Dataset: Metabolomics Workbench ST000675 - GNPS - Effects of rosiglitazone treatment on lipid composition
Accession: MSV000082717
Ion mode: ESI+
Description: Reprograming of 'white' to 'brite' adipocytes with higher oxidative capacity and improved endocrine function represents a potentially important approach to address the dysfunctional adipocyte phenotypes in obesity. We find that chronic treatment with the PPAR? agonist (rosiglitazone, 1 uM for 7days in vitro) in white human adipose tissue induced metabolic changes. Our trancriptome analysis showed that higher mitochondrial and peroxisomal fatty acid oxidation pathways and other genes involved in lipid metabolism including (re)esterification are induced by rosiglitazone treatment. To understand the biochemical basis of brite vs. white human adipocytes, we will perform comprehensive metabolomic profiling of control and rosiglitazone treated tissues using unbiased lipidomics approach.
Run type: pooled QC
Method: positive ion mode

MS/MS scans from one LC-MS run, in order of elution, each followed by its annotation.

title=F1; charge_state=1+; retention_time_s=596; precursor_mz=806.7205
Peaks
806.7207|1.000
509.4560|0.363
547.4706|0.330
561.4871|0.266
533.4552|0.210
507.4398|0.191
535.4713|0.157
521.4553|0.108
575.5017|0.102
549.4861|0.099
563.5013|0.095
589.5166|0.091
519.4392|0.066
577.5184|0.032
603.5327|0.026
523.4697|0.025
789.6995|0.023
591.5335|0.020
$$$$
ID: Lipid: TG 47:2 (C50H92O6, [M+NH4]+).
Peak assignments: m/z 507.4398 C32H59O4+; m/z 509.4560 C32H61O4+; m/z 519.4392 C33H59O4+; m/z 521.4553 C33H61O4+; m/z 523.4697 C33H63O4+; m/z 533.4552 C34H61O4+; m/z 535.4713 C34H63O4+; m/z 547.4706 C35H63O4+; m/z 549.4861 C35H65O4+; m/z 561.4871 C36H65O4+; m/z 563.5013 C36H67O4+; m/z 575.5017 C37H67O4+; m/z 577.5184 C37H69O4+; m/z 589.5166 C38H69O4+; m/z 591.5335 C38H71O4+; m/z 603.5327 C39H71O4+; m/z 789.6995 C50H93O6+ loss of NH3; m/z 806.7207 precursor

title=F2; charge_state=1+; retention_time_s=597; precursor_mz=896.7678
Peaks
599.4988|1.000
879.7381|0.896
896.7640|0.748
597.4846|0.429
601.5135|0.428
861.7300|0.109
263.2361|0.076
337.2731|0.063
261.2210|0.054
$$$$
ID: triacylglycerol; TG 54:6; C57H98O6; [M+NH4]+.
Peak assignments: m/z 261.2210 C18H29O+; m/z 263.2361 C18H31O+; m/z 337.2731 C21H37O3+; m/z 597.4846 C39H65O4+; m/z 861.7300 C57H97O5+ loss of H2O + NH3; m/z 879.7381 C57H99O6+ loss of NH3; m/z 896.7640 precursor

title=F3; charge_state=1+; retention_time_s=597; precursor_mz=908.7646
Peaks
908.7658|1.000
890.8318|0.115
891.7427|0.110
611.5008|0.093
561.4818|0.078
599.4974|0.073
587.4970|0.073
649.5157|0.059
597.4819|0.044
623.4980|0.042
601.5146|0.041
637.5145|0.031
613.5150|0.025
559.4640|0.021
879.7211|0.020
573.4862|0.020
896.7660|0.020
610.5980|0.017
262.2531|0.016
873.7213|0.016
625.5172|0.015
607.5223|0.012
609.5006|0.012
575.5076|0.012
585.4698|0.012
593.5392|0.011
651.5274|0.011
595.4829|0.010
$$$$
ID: Lipid: TG 55:7 (C58H98O6, [M+NH4]+).
Peak assignments: m/z 262.2531 C18H32N+; m/z 573.4862 C37H65O4+; m/z 575.5076 C40H65NO+•; m/z 611.5008 C40H67O4+; m/z 613.5150 C40H69O4+; m/z 625.5172 C41H69O4+; m/z 649.5157 C43H69O4+; m/z 891.7427 C58H99O6+ loss of NH3; m/z 908.7658 precursor

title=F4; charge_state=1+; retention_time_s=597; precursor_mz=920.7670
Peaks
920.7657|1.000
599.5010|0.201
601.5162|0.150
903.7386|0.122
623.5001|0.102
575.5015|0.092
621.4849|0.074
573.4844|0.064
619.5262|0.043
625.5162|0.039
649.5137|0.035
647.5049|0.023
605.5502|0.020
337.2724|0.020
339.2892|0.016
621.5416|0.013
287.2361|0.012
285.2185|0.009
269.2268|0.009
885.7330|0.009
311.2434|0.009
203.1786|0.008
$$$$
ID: triacylglycerol; TG 56:8; C59H98O6; [M+NH4]+.
Peak assignments: m/z 203.1786 C15H23+; m/z 269.2268 C20H29+; m/z 287.2361 C20H31O+; m/z 337.2724 C21H37O3+; m/z 339.2892 C21H39O3+; m/z 573.4844 C37H65O4+; m/z 575.5015 C37H67O4+; m/z 599.5010 C39H67O4+; m/z 601.5162 C39H69O4+; m/z 605.5502 C39H73O4+; m/z 619.5262 C39H71O5+; m/z 621.4849 C41H65O4+; m/z 621.5416 C39H73O5+; m/z 623.5001 C41H67O4+; m/z 625.5162 C41H69O4+; m/z 647.5049 C43H67O4+; m/z 885.7330 C59H97O5+ loss of H2O + NH3; m/z 903.7386 C59H99O6+ loss of NH3; m/z 920.7657 precursor

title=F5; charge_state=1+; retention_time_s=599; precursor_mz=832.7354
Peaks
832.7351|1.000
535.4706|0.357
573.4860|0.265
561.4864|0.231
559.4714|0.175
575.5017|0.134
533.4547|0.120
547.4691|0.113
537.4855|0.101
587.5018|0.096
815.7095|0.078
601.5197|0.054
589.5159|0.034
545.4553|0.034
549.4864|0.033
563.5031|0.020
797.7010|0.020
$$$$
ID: Lipid: TG 49:3 (C52H94O6, [M+NH4]+).
Peak assignments: m/z 533.4547 C34H61O4+; m/z 535.4706 C34H63O4+; m/z 537.4855 C34H65O4+; m/z 545.4553 C35H61O4+; m/z 547.4691 C35H63O4+; m/z 549.4864 C35H65O4+; m/z 559.4714 C36H63O4+; m/z 561.4864 C36H65O4+; m/z 563.5031 C36H67O4+; m/z 573.4860 C37H65O4+; m/z 575.5017 C37H67O4+; m/z 587.5018 C38H67O4+; m/z 589.5159 C38H69O4+; m/z 601.5197 C39H69O4+; m/z 797.7010 C52H93O5+ loss of H2O + NH3; m/z 815.7095 C52H95O6+ loss of NH3; m/z 832.7351 precursor

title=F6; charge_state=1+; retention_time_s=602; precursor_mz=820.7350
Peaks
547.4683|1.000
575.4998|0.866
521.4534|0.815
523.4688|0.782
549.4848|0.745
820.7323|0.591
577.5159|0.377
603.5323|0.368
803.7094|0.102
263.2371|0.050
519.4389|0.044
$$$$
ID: triacylglycerol; TG 48:2; C51H94O6; [M+NH4]+.
Peak assignments: m/z 263.2371 C18H31O+; m/z 519.4389 C33H59O4+; m/z 521.4534 C33H61O4+; m/z 523.4688 C33H63O4+; m/z 549.4848 C35H65O4+; m/z 575.4998 C37H67O4+; m/z 577.5159 C37H69O4+; m/z 603.5323 C39H71O4+; m/z 803.7094 C51H95O6+ loss of NH3; m/z 820.7323 precursor

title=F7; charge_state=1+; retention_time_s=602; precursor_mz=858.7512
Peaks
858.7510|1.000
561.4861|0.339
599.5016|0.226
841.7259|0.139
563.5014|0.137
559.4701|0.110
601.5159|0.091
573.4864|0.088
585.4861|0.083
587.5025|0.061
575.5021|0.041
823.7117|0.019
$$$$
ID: Level 3: TG 51:4 | C54H96O6 | [M+NH4]+.
Peak assignments: m/z 559.4701 C36H63O4+; m/z 561.4861 C36H65O4+; m/z 563.5014 C36H67O4+; m/z 573.4864 C37H65O4+; m/z 575.5021 C37H67O4+; m/z 585.4861 C38H65O4+; m/z 587.5025 C38H67O4+; m/z 599.5016 C39H67O4+; m/z 601.5159 C39H69O4+; m/z 841.7259 C54H97O6+ loss of NH3; m/z 858.7510 precursor

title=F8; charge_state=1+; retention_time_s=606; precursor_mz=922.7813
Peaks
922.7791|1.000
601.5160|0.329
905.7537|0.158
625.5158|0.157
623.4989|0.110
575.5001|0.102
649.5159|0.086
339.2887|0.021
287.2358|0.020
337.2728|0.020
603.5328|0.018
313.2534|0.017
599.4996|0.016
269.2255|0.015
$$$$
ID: Lipid: TG 56:7 (C59H100O6, [M+NH4]+).
Peak assignments: m/z 269.2255 C20H29+; m/z 287.2358 C20H31O+; m/z 313.2534 C22H33O+; m/z 337.2728 C21H37O3+; m/z 339.2887 C21H39O3+; m/z 575.5001 C37H67O4+; m/z 599.4996 C39H67O4+; m/z 601.5160 C39H69O4+; m/z 603.5328 C39H71O4+; m/z 625.5158 C41H69O4+; m/z 649.5159 C43H69O4+; m/z 905.7537 C59H101O6+ loss of NH3; m/z 922.7791 precursor

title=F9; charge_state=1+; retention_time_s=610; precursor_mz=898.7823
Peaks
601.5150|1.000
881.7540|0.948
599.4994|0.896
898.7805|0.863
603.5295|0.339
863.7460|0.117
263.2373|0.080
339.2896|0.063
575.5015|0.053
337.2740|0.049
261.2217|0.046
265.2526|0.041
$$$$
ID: triacylglycerol; TG 54:5; C57H100O6; [M+NH4]+. Only the total of carbons and double bonds is known.
Peak assignments: m/z 261.2217 C18H29O+; m/z 263.2373 C18H31O+; m/z 265.2526 C18H33O+; m/z 337.2740 C21H37O3+; m/z 339.2896 C21H39O3+; m/z 575.5015 C37H67O4+; m/z 599.4994 C39H67O4+; m/z 863.7460 C57H99O5+ loss of H2O + NH3; m/z 881.7540 C57H101O6+ loss of NH3; m/z 898.7805 precursor

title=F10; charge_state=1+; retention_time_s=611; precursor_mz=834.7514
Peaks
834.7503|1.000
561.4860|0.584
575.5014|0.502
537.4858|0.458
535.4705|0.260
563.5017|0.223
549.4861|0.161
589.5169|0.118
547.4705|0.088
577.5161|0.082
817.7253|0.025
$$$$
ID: [M+NH4]+ of TG 49:2, C52H96O6 (rule-based lipid annotation). Only the total of carbons and double bonds is known.
Peak assignments: m/z 535.4705 C34H63O4+; m/z 537.4858 C34H65O4+; m/z 547.4705 C35H63O4+; m/z 549.4861 C35H65O4+; m/z 561.4860 C36H65O4+; m/z 563.5017 C36H67O4+; m/z 575.5014 C37H67O4+; m/z 577.5161 C37H69O4+; m/z 589.5169 C38H69O4+; m/z 817.7253 C52H97O6+ loss of NH3; m/z 834.7503 precursor

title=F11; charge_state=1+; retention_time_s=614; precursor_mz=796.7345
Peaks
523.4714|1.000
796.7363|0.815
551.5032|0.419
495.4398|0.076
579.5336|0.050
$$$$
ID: [M+NH4]+ of TG 46:0, C49H94O6 (rule-based lipid annotation).
Peak assignments: m/z 495.4398 C31H59O4+; m/z 523.4714 C33H63O4+; m/z 551.5032 C35H67O4+; m/z 579.5336 C37H71O4+; m/z 796.7363 precursor

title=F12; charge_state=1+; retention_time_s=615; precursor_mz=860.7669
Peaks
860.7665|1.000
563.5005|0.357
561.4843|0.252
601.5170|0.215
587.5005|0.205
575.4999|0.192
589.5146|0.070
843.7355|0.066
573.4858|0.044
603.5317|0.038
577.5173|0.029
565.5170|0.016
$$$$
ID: triacylglycerol; TG 51:3; C54H98O6; [M+NH4]+.
Peak assignments: m/z 561.4843 C36H65O4+; m/z 563.5005 C36H67O4+; m/z 565.5170 C36H69O4+; m/z 573.4858 C37H65O4+; m/z 575.4999 C37H67O4+; m/z 577.5173 C37H69O4+; m/z 587.5005 C38H67O4+; m/z 601.5170 C39H69O4+; m/z 603.5317 C39H71O4+; m/z 860.7665 precursor

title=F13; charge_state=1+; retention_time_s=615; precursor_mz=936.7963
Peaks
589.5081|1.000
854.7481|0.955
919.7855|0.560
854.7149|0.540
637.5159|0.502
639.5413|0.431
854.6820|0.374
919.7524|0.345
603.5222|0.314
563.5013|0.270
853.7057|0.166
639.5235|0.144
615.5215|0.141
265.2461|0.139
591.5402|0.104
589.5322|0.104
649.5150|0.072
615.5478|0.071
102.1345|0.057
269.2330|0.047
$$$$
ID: Ion formula C60H106NO6+; adduct and structure open.
Peak assignments: m/z 563.5013 C36H67O4+; m/z 589.5081 C37H67NO4+•; m/z 589.5322 C42H69O+; m/z 591.5402 C41H69NO+•; m/z 603.5222 C38H69NO4+•; m/z 615.5215 C39H69NO4+•; m/z 615.5478 C44H71O+; m/z 637.5159 C42H69O4+; m/z 639.5235 C41H69NO4+•; m/z 649.5150 C43H69O4+; m/z 854.7149 C58H94O4+•; m/z 854.7481 C59H98O3+•

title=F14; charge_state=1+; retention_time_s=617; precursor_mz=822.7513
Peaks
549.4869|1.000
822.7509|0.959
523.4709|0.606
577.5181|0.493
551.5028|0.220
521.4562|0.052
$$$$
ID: Level 3: TG 48:1 | C51H96O6 | [M+NH4]+.
Peak assignments: m/z 521.4562 C33H61O4+; m/z 523.4709 C33H63O4+; m/z 549.4869 C35H65O4+; m/z 551.5028 C35H67O4+; m/z 577.5181 C37H69O4+; m/z 822.7509 precursor

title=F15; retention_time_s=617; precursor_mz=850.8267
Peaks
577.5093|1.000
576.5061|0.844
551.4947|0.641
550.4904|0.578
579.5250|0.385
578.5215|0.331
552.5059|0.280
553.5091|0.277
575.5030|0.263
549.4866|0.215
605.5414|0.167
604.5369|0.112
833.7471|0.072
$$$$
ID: Unassigned.

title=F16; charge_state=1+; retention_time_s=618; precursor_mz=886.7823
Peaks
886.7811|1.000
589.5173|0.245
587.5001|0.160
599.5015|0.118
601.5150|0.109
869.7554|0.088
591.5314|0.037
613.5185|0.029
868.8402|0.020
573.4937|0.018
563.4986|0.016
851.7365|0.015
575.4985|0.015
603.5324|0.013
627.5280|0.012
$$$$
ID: triacylglycerol; TG 53:4; C56H100O6; [M+NH4]+. Sum composition; the individual chains are not resolved.
Peak assignments: m/z 587.5001 C38H67O4+; m/z 589.5173 C38H69O4+; m/z 591.5314 C38H71O4+; m/z 599.5015 C39H67O4+; m/z 601.5150 C39H69O4+; m/z 603.5324 C39H71O4+; m/z 613.5185 C40H69O4+; m/z 869.7554 C56H101O6+ loss of NH3; m/z 886.7811 precursor

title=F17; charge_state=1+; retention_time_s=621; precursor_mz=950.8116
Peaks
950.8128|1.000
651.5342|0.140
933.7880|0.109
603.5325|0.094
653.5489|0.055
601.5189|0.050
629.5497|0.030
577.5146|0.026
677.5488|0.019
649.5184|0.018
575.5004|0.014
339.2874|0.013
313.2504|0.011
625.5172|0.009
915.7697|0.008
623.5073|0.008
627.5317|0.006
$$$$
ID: Lipid: TG 58:7 (C61H104O6, [M+NH4]+).
Peak assignments: m/z 339.2874 C21H39O3+; m/z 575.5004 C37H67O4+; m/z 601.5189 C39H69O4+; m/z 603.5325 C39H71O4+; m/z 625.5172 C41H69O4+; m/z 627.5317 C41H71O4+; m/z 629.5497 C41H73O4+; m/z 649.5184 C43H69O4+; m/z 651.5342 C43H71O4+; m/z 653.5489 C43H73O4+; m/z 677.5488 C45H73O4+; m/z 933.7880 C61H105O6+ loss of NH3; m/z 950.8128 precursor

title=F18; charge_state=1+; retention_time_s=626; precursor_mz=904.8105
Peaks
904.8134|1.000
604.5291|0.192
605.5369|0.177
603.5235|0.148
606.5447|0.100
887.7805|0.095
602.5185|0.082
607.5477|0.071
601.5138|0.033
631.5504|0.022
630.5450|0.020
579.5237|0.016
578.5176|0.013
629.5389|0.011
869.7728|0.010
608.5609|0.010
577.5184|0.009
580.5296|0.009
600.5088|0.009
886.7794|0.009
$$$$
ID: Level 4: C60H106NO4+.
Peak assignments: m/z 577.5184 C37H69O4+; m/z 578.5176 C36H68NO4+; m/z 580.5296 C36H70NO4+; m/z 603.5235 C38H69NO4+•; m/z 604.5291 C38H70NO4+; m/z 605.5369 C38H71NO4+•; m/z 606.5447 C38H72NO4+; m/z 607.5477 C42H71O2+; m/z 608.5609 C38H74NO4+; m/z 630.5450 C40H72NO4+; m/z 631.5504 C40H73NO4+•; m/z 869.7728 C60H101O3+ loss of H2O + NH3; m/z 887.7805 C60H103O4+ loss of NH3; m/z 904.8134 precursor

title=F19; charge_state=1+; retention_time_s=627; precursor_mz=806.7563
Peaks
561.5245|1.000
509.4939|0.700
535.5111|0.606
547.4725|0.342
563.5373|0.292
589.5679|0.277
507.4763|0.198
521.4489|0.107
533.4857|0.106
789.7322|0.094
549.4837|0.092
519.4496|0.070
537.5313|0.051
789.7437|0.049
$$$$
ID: C51H100NO5+; most likely C51H96O5 as [M+NH4]+. No structure assigned. Class: Glycerolipids.
Peak assignments: m/z 507.4763 C33H63O3+; m/z 509.4939 C33H65O3+; m/z 535.5111 C35H67O3+; m/z 561.5245 C37H69O3+; m/z 563.5373 C37H71O3+; m/z 789.7322 C51H97O5+ loss of NH3

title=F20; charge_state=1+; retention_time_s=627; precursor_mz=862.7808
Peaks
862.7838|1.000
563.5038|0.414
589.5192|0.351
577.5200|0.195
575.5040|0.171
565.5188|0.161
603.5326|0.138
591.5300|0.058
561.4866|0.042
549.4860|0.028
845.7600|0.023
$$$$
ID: triacylglycerol; TG 51:2; C54H100O6; [M+NH4]+.
Peak assignments: m/z 549.4860 C35H65O4+; m/z 561.4866 C36H65O4+; m/z 563.5038 C36H67O4+; m/z 565.5188 C36H69O4+; m/z 575.5040 C37H67O4+; m/z 577.5200 C37H69O4+; m/z 589.5192 C38H69O4+; m/z 603.5326 C39H71O4+; m/z 845.7600 C54H101O6+ loss of NH3; m/z 862.7838 precursor

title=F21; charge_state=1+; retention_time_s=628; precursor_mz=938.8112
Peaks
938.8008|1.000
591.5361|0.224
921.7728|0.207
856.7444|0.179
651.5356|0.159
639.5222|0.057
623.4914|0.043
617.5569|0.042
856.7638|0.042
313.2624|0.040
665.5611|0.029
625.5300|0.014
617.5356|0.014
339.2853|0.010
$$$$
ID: Ion formula C60H108NO6+; adduct and structure open.
Peak assignments: m/z 591.5361 C38H71O4+; m/z 623.4914 C40H65NO4+•; m/z 639.5222 C41H69NO4+•; m/z 651.5356 C43H71O4+; m/z 665.5611 C40H75NO6+•; m/z 856.7638 C59H100O3+•

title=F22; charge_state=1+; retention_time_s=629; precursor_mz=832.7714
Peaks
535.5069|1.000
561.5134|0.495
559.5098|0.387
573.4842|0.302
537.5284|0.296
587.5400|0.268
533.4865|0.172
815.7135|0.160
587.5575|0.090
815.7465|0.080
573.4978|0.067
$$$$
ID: Ion formula C53H102NO5+; adduct and structure open.
Peak assignments: m/z 535.5069 C35H67O3+; m/z 559.5098 C37H67O3+; m/z 561.5134 C36H67NO3+•; m/z 587.5400 C39H71O3+; m/z 587.5575 C36H75O5+; m/z 815.7465 C53H99O5+ loss of NH3
